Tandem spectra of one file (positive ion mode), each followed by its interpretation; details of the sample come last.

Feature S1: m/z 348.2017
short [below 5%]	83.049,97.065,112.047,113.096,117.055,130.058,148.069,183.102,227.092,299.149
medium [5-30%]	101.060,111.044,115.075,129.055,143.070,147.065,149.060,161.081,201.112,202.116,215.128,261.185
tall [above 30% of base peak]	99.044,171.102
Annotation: Ion C16H30NO7+, likely [M+NH4]+ of C16H26O7; structure open. Retention 490 s.
Assigned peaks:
  299.149: C15H23O6+ loss of CH7NO
  215.128: C11H19O4+
  201.112: C10H17O4+
  171.102: C9H15O3+
  161.081: C7H13O4+
  149.060: C9H9O2+
  143.070: C7H11O3+
  115.075: C6H11O2+
  111.044: C6H7O2+
  101.060: C5H9O2+
  99.044: C5H7O2+
  83.049: C5H7O+

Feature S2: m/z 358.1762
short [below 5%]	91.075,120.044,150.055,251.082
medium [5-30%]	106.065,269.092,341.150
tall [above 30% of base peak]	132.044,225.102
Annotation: Ion formula probably C19H24N3O4+. Retention 493 s.
Assigned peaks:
  341.150: C19H21N2O4+ loss of NH3
  269.092: C15H13N2O3+ loss of C4H11NO
  225.102: C14H13N2O+
  132.044: C8H6NO+
  106.065: C7H8N+
Candidates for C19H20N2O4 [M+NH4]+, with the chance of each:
  O=C=Nc1ccc(Cc2ccc(NC(=O)OCCCCO)cc2)cc1 (in silico) (12%)
  CCOCCOC(=O)Nc1ccc(Cc2ccc(N=C=O)cc2)cc1 (4%)
  not listed (84%)

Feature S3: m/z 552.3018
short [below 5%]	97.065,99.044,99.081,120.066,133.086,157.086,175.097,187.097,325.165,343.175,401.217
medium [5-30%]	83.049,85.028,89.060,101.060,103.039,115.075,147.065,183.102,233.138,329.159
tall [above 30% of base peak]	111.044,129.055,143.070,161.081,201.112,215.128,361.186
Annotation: Ion C25H46NO12+, likely [M+NH4]+ of C25H42O12; structure open. Retention 510 s.
Assigned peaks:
  361.186: C17H29O8+
  329.159: C16H25O7+
  233.138: C11H21O5+
  215.128: C11H19O4+
  201.112: C10H17O4+
  187.097: C9H15O4+
  183.102: C10H15O3+
  175.097: C8H15O4+
  161.081: C7H13O4+
  143.070: C7H11O3+
  115.075: C6H11O2+
  111.044: C6H7O2+
  103.039: C4H7O3+
  101.060: C5H9O2+
  89.060: C4H9O2+
  85.028: C4H5O2+
  83.049: C5H7O+

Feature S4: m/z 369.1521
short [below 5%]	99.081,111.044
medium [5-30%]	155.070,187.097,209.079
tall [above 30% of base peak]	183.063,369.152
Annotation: Ion C16H26NaO8+, likely [M+Na]+ of C16H26O8; structure open. Retention 519 s.
Assigned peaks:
  369.152: precursor
  209.079: C9H14NaO4+
  187.097: C9H15O4+
  183.063: C7H12NaO4+
  155.070: C8H11O3+
Candidates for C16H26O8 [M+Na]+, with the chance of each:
  COC(=O)CCCCC(=O)OCCOC(=O)CCCCC(=O)OC (in silico) (14%)
  COC(=O)CCCCC(=O)COCOC(=O)CCCCC(=O)OC (6%)
  not listed (80%)

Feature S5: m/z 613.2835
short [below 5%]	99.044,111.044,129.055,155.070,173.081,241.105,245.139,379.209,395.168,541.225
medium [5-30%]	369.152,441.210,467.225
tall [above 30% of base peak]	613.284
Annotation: Ion C28H46NaO13+, likely [M+Na]+ of C28H46O13; structure open. Retention 523 s.
Assigned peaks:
  613.284: precursor
  541.225: C24H38NaO12+ loss of C4H8O
  467.225: C22H36NaO9+
  441.210: C20H34NaO9+
  395.168: C18H28NaO8+
  369.152: C16H26NaO8+
  241.105: C10H18NaO5+
  173.081: C8H13O4+
  155.070: C8H11O3+
  111.044: C6H7O2+
  99.044: C5H7O2+

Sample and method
Source given for the study: environmental samples
Mass spectrometer: Q Exactive
Study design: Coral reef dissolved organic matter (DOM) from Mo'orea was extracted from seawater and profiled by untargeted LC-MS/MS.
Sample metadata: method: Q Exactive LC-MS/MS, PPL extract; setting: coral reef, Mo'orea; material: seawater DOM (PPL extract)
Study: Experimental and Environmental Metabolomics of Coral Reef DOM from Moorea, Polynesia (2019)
